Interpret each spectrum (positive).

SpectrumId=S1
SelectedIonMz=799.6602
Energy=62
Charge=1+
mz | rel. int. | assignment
104.105 | 5 | 
124.998 | 21 | C4HN2O3+
184.071 | 100 | C5H15NO4P+
ID: [M+H]+ of SM 41:2;O2, C46H91N2O6P (rule-based lipid annotation). Elutes at 729 s.

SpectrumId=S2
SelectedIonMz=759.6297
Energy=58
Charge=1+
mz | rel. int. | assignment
124.998 | 18 | C2H6O4P+
184.071 | 100 | C5H15NO4P+
ID: Fragments are those of a sphingomyelin. Mass fits SM 38:1;O2, C43H87N2O6P, as [M+H]+. Elutes at 729 s.

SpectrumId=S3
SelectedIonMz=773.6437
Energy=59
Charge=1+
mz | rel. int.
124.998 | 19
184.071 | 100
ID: Level 3: SM 39:1;O2 | C44H89N2O6P | [M+H]+. Elutes at 729 s.

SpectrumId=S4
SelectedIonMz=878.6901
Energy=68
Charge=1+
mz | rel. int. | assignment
124.997 | 16 | 
166.060 | 5 | C5H13NO3P+
184.071 | 100 | C5H15NO4P+
ID: [M+H]+ of PC O-44:5, C52H96NO7P (rule-based lipid annotation). Elutes at 732 s.

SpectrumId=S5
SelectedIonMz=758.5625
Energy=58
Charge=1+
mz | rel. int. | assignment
124.999 | 20 | C2H6O4P+
184.071 | 100 | C5H15NO4P+
ID: Fragments are those of a phosphatidylcholine. Mass fits PC 34:2, C42H80NO8P, as [M+H]+. Elutes at 732 s.

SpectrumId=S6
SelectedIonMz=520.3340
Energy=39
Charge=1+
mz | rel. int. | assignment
104.106 | 91 | C5H14NO+
105.110 | 5 | 
124.996 | 20 | 
137.056 | 5 | 
166.059 | 5 | 
184.071 | 100 | C5H15NO4P+
405.173 | 5 | 
ID: Level 3: LPC 18:2 | C26H50NO7P | [M+H]+. Elutes at 733 s.

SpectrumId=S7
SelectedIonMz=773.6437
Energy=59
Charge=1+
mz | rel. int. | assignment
124.998 | 23 | C4HN2O3+
184.070 | 100 | 
ID: sphingomyelin; SM 39:1;O2; C44H89N2O6P; [M+H]+. Elutes at 741 s.

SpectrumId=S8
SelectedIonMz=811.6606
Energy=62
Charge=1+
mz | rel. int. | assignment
124.998 | 7 | C4HN2O3+
184.071 | 100 | C5H15NO4P+
ID: C47H92N2O6P+; most likely C47H91N2O6P as [M+H]+. No structure assigned. Class: Sphingolipids. Elutes at 744 s.

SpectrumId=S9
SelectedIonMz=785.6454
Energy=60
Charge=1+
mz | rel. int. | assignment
124.998 | 24 | C4HN2O3+
184.071 | 100 | 
185.072 | 4 | 
ID: sphingomyelin; SM 40:2;O2; C45H89N2O6P; [M+H]+. Elutes at 750 s.

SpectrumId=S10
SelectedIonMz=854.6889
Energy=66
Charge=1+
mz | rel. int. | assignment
124.998 | 15 | C2H6O4P+
184.071 | 100 | C5H15NO4P+
ID: Lipid: PC O-42:3 (C50H96NO7P, [M+H]+). Elutes at 751 s.

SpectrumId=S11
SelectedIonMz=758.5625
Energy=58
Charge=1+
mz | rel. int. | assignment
104.104 | 9 | 
124.998 | 30 | C2H6O4P+
184.071 | 100 | C5H15NO4P+
ID: phosphatidylcholine; PC 34:2; C42H80NO8P; [M+H]+. Elutes at 753 s.

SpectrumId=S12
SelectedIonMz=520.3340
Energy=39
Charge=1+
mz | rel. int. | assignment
104.106 | 83 | C5H14NO+
109.098 | 4 | 
124.998 | 32 | C2H6O4P+
184.071 | 100 | C9H12O4+•
185.074 | 6 | 
255.223 | 6 | 
518.378 | 4 | 
ID: [M+H]+ of LPC 18:2, C26H50NO7P (rule-based lipid annotation). Elutes at 755 s.

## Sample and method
Species: Homo sapiens
Acquired on: Agilent 6550 QTOF
Method: RPLC positive mode
Material: follicular fluid
This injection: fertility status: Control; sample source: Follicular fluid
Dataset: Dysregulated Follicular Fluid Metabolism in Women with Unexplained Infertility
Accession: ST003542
